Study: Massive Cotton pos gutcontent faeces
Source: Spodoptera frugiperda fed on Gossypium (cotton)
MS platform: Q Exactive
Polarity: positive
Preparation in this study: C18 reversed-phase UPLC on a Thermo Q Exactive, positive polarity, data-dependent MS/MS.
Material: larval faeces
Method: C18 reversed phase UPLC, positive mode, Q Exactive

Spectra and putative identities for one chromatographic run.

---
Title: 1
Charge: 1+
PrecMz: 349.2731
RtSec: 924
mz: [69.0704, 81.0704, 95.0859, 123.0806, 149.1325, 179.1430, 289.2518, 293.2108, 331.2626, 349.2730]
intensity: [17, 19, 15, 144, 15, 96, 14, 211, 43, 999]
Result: The ion is C22H37O3+.
Annotated peaks: 69.0704: C5H9+; 81.0704: C6H9+; 95.0859: C7H11+; 123.0806: C8H11O+; 149.1325: C11H17+; 179.1430: C12H19O+ loss of C10H18O2; 293.2108: C18H29O3+ loss of C4H8; 349.2730: precursor

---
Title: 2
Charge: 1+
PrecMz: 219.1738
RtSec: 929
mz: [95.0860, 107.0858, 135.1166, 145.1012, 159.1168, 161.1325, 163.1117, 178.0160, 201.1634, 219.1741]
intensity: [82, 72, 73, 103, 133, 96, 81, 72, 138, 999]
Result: The ion is C15H23O+. Class: Prenol lipids.
Annotated peaks: 95.0860: C7H11+ loss of C8H12O; 107.0858: C8H11+ loss of C7H12O; 135.1166: C10H15+ loss of C5H8O; 145.1012: C11H13+ loss of C4H10O; 159.1168: C12H15+ loss of C3H8O; 161.1325: C12H17+ loss of C3H6O; 163.1117: C11H15O+ loss of C4H8; 201.1634: C15H21+ loss of H2O; 219.1741: precursor

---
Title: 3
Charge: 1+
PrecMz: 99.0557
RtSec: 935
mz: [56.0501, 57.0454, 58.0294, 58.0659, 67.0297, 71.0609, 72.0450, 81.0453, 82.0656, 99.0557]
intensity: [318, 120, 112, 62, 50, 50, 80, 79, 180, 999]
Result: The ion is C4H7N2O+.
Annotated peaks: 56.0501: C3H6N+ loss of HNCO; 57.0454: C2H5N2+ loss of C2H2O; 58.0294: C2H4NO+ loss of C2H3N; 67.0297: C3H3N2+ loss of CH4O; 71.0609: C3H7N2+ loss of CO; 72.0450: C3H6NO+ loss of HCN; 81.0453: C4H5N2+ loss of H2O; 99.0557: precursor

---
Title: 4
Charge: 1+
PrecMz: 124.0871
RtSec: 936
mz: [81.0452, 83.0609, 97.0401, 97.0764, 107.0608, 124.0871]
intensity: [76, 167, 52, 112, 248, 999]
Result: The ion is C6H10N3+.
Annotated peaks: 81.0452: C4H5N2+ loss of C2H5N; 83.0609: C4H7N2+ loss of C2H3N; 97.0764: C5H9N2+ loss of HCN; 107.0608: C6H7N2+ loss of NH3; 124.0871: precursor

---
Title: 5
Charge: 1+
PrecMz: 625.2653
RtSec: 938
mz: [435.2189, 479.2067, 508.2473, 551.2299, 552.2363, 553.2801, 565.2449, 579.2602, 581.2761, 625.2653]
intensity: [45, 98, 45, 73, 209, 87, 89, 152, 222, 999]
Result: C35H37N4O7+; most likely C35H36N4O7 as [M+H]+. No structure assigned.
Annotated peaks: 551.2299: C32H31N4O5+ loss of C3H6O2; 552.2363: C32H32N4O5+•; 565.2449: C33H33N4O5+ loss of C2H4O2; 579.2602: C34H35N4O5+ loss of CH2O2; 581.2761: C34H37N4O5+ loss of CO2; 625.2653: precursor

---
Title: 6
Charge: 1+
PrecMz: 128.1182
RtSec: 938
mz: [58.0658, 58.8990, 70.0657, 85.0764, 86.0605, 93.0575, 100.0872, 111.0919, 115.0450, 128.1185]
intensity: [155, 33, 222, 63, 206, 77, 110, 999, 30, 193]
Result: The ion is C6H14N3+.
Annotated peaks: 58.0658: C3H8N+ loss of C3H6N2; 70.0657: C4H8N+ loss of C2H6N2; 85.0764: C4H9N2+ loss of C2H5N; 100.0872: C4H10N3+ loss of C2H4; 111.0919: C6H11N2+ loss of NH3; 128.1185: precursor
Chance of each structure for C6H13N3 [M+H]+: 3-(3-aminopropylamino)propanenitrile, N#CCCNCCCN: 0.10; (2-methyl-1,4,5,6-tetrahydropyrimidin-6-yl)methanamine, CC1=NCCC(CN)N1: 0.06; something else: 0.84

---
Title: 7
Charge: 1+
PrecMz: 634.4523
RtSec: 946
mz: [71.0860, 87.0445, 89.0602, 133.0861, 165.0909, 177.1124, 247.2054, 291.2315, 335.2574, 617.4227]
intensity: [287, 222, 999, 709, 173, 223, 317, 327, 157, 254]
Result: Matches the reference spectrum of Nonoxynol-9. Formula C33H60O10, ion [M+NH4]+, structure CCCCCCCCCc1ccc(OCCOCCOCCOCCOCCOCCOCCOCCOCCO)cc1.
Annotated peaks: 71.0860: C5H11+; 87.0445: C4H7O2+; 89.0602: C4H9O2+; 133.0861: C6H13O3+; 165.0909: C10H13O2+; 177.1124: C8H17O4+; 247.2054: C17H27O+

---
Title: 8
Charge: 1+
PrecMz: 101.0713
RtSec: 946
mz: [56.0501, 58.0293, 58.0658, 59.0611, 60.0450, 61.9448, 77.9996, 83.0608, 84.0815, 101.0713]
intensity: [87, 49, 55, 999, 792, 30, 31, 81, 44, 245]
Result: The ion is C4H9N2O+.
Annotated peaks: 56.0501: C3H6N+ loss of CH3NO; 58.0293: C2H4NO+ loss of C2H5N; 58.0658: C3H8N+ loss of HNCO; 59.0611: C2H7N2+ loss of C2H2O; 60.0450: C2H6NO+ loss of C2H3N; 83.0608: C4H7N2+ loss of H2O; 101.0713: precursor

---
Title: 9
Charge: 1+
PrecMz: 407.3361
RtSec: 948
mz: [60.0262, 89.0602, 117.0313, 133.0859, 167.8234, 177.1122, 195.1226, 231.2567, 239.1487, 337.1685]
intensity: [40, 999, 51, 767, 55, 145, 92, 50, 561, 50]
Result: Level 3: C22H46O6 | [M+H]+ | Laureth-5 or isomer | CCCCCCCCCCCCOCCOCCOCCOCCOCCO Branching and double-bond position are not determined by this spectrum.
Annotated peaks: 195.1226: C8H19O5+; 239.1487: C10H23O6+ loss of C12H24

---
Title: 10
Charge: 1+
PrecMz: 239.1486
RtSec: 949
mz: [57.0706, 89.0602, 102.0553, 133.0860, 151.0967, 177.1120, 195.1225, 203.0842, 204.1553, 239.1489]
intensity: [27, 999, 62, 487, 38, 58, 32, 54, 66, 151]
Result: The ion is C10H23O6+. Possibly formed in the source.
Annotated peaks: 89.0602: C4H9O2+ loss of C6H14O4; 133.0860: C6H13O3+ loss of C4H10O3; 177.1120: C8H17O4+ loss of C2H6O2; 239.1489: precursor

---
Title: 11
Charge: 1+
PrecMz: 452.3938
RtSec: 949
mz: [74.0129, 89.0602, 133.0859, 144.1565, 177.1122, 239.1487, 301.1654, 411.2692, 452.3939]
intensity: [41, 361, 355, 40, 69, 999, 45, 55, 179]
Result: C24H54NO6+; most likely C24H50O6 as [M+NH4]+. No structure assigned.
Annotated peaks: 239.1487: C10H23O6+; 452.3939: precursor
Chance of each structure for C24H50O6 [M+NH4]+: CCCCCCCCCCCCCCOCCOCCOCCOCCOCCO: 0.57; something else: 0.43

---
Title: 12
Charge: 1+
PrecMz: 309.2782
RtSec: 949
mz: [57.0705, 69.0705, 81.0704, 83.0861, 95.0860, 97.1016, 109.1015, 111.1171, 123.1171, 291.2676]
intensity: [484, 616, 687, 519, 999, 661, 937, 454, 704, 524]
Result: The ion is C20H37O2+.
Annotated peaks: 57.0705: C4H9+; 69.0705: C5H9+; 81.0704: C6H9+; 83.0861: C6H11+; 95.0860: C7H11+; 97.1016: C7H13+; 109.1015: C8H13+; 111.1171: C8H15+ loss of C12H22O2; 123.1171: C9H15+ loss of C11H22O2

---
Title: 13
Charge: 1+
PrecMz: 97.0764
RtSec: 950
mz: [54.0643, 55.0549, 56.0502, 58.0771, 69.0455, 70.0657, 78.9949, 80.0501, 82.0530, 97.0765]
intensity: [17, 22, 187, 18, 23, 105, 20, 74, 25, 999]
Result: The ion is C5H9N2+.
Annotated peaks: 55.0549: C4H7+ loss of CH2N2; 56.0502: C3H6N+ loss of C2H3N; 69.0455: C3H5N2+ loss of C2H4; 70.0657: C4H8N+ loss of HCN; 80.0501: C5H6N+ loss of NH3; 97.0765: precursor

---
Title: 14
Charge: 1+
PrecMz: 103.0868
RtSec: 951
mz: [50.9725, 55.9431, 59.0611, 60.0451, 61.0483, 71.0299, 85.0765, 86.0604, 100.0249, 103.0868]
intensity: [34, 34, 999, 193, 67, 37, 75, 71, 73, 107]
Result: C4H11N2O+; most likely C4H10N2O as [M+H]+. No structure assigned.
Annotated peaks: 59.0611: C2H7N2+ loss of C2H4O; 60.0451: C2H6NO+ loss of C2H5N; 85.0765: C4H9N2+ loss of H2O; 86.0604: C4H8NO+ loss of NH3; 103.0868: precursor
Chance of each structure for C4H10N2O [M+H]+: 2,5-dimethyl-1,3,4-oxadiazolidine, CC1NNC(C)O1: 0.09; 3,5-dimethyl-1,2,4-oxadiazolidine, CC1NOC(C)N1: 0.03; something else: 0.88

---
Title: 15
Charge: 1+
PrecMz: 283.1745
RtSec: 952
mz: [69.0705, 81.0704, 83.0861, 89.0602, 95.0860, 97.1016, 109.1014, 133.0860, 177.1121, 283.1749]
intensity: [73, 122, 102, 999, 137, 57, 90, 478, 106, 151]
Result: Formula C12H26O7, ion [M+H]+. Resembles Hexaethylene glycol (OCCOCCOCCOCCOCCOCCO) but not peak for peak; possibly an isomer.
Annotated peaks: 89.0602: C4H9O2+ loss of C8H18O5; 133.0860: C6H13O3+ loss of C6H14O4; 177.1121: C8H17O4+ loss of C4H10O3; 283.1749: precursor

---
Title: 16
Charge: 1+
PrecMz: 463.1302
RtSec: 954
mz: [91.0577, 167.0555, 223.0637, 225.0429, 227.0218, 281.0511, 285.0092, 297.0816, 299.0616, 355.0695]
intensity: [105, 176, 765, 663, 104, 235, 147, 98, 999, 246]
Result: C23H25F3N2O5S, [M+H-2H2O]+, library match (level 2). SMILES CC1CN(c2ccc(OC(F)(F)F)cc2)CC(C)N1S(=O)(=O)c1cccc2c1CC(C(=O)O)C2.
Annotated peaks: 91.0577: C4H11S+; 227.0218: C10H7F2NOS+•; 281.0511: C16H11NO2S+•; 299.0616: C16H13NO3S+•; 355.0695: C19H10F3N2O2+ loss of C4H12OS

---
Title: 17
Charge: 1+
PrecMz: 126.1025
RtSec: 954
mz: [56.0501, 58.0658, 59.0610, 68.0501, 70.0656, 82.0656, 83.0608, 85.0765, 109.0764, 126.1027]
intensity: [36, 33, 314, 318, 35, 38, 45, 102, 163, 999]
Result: The ion is C6H12N3+.
Annotated peaks: 56.0501: C3H6N+ loss of C3H6N2; 58.0658: C3H8N+ loss of C3H4N2; 59.0610: C2H7N2+ loss of C4H5N; 68.0501: C4H6N+ loss of C2H6N2; 70.0656: C4H8N+ loss of C2H4N2; 82.0656: C5H8N+ loss of CH4N2; 83.0608: C4H7N2+ loss of C2H5N; 85.0765: C4H9N2+ loss of C2H3N; 109.0764: C6H9N2+ loss of NH3; 126.1027: precursor

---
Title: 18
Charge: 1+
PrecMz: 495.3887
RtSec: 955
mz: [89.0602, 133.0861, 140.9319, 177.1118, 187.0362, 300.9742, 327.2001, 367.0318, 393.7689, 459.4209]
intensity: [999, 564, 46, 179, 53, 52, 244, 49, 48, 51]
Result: C26H55O8+; most likely C26H54O8 as [M+H]+. No structure assigned.
Annotated peaks: 89.0602: C4H9O2+; 133.0861: C6H13O3+; 177.1118: C8H17O4+
Chance of each structure for C26H54O8 [M+H]+: Dodecylheptaglycol, CCCCCCCCCCCCOCCOCCOCCOCCOCCOCCOCCO: 0.45; CCCCCCCC(CCCC)OCCOCCOCCOCCOCCOCCOCCO: 0.04; CCCCCCCCCCC(C)OCCOCCOCCOCCOCCOCCOCCO (in silico): 0.03; something else: 0.48

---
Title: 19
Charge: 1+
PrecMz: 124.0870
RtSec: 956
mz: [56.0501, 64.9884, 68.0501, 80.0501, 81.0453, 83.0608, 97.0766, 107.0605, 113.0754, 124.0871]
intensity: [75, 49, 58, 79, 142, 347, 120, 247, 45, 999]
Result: The ion is C6H10N3+.
Annotated peaks: 56.0501: C3H6N+ loss of C3H4N2; 68.0501: C4H6N+ loss of C2H4N2; 80.0501: C5H6N+ loss of CH4N2; 81.0453: C4H5N2+ loss of C2H5N; 83.0608: C4H7N2+ loss of C2H3N; 97.0766: C5H9N2+ loss of HCN; 107.0605: C6H7N2+ loss of NH3; 124.0871: precursor

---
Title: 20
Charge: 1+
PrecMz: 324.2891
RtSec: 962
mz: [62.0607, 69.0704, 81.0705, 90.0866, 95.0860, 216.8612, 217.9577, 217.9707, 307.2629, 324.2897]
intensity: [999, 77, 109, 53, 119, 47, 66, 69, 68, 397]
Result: N-acylethanolamine; NAE 18:2; C20H37NO2; [M+H]+.
Annotated peaks: 62.0607: C2H8NO+; 69.0704: C5H9+; 81.0705: C6H9+; 95.0860: C7H11+; 307.2629: C20H35O2+ loss of NH3; 324.2897: precursor

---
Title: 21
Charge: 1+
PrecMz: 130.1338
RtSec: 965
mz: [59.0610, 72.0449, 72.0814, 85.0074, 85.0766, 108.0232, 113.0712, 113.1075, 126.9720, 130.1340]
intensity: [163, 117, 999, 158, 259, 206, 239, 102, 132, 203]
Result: C6H16N3+; most likely C6H15N3 as [M+H]+. No structure assigned.
Annotated peaks: 59.0610: C2H7N2+ loss of C4H9N; 72.0814: C4H10N+ loss of C2H6N2; 85.0766: C4H9N2+ loss of C2H7N; 113.1075: C6H13N2+ loss of NH3; 130.1340: precursor
Chance of each structure for C6H15N3 [M+H]+: N'-(4-aminobutyl)ethanimidamide, CC(N)=NCCCCN (in silico): 0.08; N=CCNCCCCN (in silico): 0.04; something else: 0.88

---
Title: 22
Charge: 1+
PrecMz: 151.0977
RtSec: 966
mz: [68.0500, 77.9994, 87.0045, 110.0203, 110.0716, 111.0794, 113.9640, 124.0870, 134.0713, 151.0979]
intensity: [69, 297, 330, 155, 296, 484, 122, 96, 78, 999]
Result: The ion is C7H11N4+.
Annotated peaks: 68.0500: C4H6N+ loss of C3H5N3; 110.0716: C5H8N3+ loss of C2H3N; 124.0870: C6H10N3+ loss of HCN; 134.0713: C7H8N3+ loss of NH3; 151.0979: precursor

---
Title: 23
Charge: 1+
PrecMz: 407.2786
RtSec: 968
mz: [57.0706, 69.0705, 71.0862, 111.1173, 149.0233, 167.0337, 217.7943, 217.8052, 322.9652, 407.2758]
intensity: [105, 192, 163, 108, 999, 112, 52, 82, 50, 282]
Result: C24H39O5+; most likely C24H38O5 as [M+H]+. No structure assigned.
Annotated peaks: 57.0706: C4H9+; 69.0705: C5H9+; 71.0862: C5H11+; 111.1173: C8H15+; 149.0233: C8H5O3+; 167.0337: C8H7O4+; 407.2758: precursor

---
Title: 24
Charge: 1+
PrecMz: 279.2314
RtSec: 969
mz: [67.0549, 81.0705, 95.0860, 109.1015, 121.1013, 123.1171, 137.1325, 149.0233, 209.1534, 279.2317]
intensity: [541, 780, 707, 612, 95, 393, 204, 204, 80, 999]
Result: The ion is C18H31O2+. Class: Fatty Acyls.
Annotated peaks: 67.0549: C5H7+; 81.0705: C6H9+ loss of C12H22O2; 95.0860: C7H11+ loss of C11H20O2; 109.1015: C8H13+ loss of C10H18O2; 121.1013: C9H13+ loss of C9H18O2; 123.1171: C9H15+ loss of C9H16O2; 137.1325: C10H17+ loss of C8H14O2; 209.1534: C13H21O2+ loss of C5H10; 279.2317: precursor

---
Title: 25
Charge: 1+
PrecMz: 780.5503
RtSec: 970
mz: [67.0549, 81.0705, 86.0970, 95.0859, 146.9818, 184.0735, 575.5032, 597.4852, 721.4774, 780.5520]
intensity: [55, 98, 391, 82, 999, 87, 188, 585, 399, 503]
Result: C42H80NNaO8P+; most likely C42H80NO8P as [M+Na]+. No structure assigned.
Annotated peaks: 67.0549: C5H7+; 81.0705: C6H9+; 86.0970: C5H12N+; 95.0859: C7H11+; 146.9818: C2H5NaO4P+; 721.4774: C39H71NaO8P+ loss of C3H9N; 780.5520: precursor

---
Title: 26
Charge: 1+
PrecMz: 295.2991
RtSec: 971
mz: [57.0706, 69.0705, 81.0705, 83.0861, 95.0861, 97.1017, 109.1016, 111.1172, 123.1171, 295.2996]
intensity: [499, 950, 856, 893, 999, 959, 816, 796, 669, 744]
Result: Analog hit: FA 18:1 | [M+H-H2O]+ | delta +30.0470 | +C2H6. That gives C20H39O+. The formula is firmer than the structure.
Annotated peaks: 57.0706: C4H9+; 69.0705: C5H9+; 81.0705: C6H9+; 83.0861: C6H11+; 95.0861: C7H11+; 97.1017: C7H13+ loss of C13H26O; 109.1016: C8H13+ loss of C12H26O; 111.1172: C8H15+ loss of C12H24O; 123.1171: C9H15+ loss of C11H24O; 295.2996: precursor

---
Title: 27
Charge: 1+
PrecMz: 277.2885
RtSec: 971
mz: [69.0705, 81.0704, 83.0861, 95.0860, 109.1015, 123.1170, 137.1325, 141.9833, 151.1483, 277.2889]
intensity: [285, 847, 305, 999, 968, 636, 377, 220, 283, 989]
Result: The ion is C20H37+.
Annotated peaks: 69.0705: C5H9+; 81.0704: C6H9+ loss of C14H28; 83.0861: C6H11+ loss of C14H26; 95.0860: C7H11+ loss of C13H26; 109.1015: C8H13+ loss of C12H24; 123.1170: C9H15+ loss of C11H22; 137.1325: C10H17+ loss of C10H20; 151.1483: C11H19+ loss of C9H18; 277.2889: precursor

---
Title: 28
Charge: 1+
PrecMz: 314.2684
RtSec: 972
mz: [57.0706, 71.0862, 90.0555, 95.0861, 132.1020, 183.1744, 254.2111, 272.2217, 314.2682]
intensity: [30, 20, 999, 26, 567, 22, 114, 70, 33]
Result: C18H36NO3+; most likely C18H35NO3 as [M+H]+. No structure assigned.
Annotated peaks: 90.0555: C3H8NO2+; 132.1020: C6H14NO2+ loss of C12H22O; 272.2217: C15H30NO3+ loss of C3H6; 314.2682: precursor

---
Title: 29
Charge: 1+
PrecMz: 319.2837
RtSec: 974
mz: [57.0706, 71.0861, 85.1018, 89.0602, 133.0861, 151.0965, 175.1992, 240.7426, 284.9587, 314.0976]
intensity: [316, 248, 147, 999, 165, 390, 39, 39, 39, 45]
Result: Triethylene Glycol Monododecyl Ether, C18H38O4, [M+H]+, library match (level 2). SMILES OCCOCCOCCOCCCCCCCCCCCC Branching and double-bond position are not determined by this spectrum.
Annotated peaks: 57.0706: C4H9+; 71.0861: C5H11+; 85.1018: C6H13+; 151.0965: C6H15O4+ loss of C12H24

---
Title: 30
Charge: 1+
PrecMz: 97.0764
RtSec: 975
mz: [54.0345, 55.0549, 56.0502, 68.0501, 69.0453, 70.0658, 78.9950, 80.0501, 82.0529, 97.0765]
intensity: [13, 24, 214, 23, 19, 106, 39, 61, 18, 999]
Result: The ion is C5H9N2+.
Annotated peaks: 54.0345: C3H4N+ loss of C2H5N; 55.0549: C4H7+ loss of CH2N2; 56.0502: C3H6N+ loss of C2H3N; 68.0501: C4H6N+ loss of CH3N; 69.0453: C3H5N2+ loss of C2H4; 70.0658: C4H8N+ loss of HCN; 80.0501: C5H6N+ loss of NH3; 97.0765: precursor
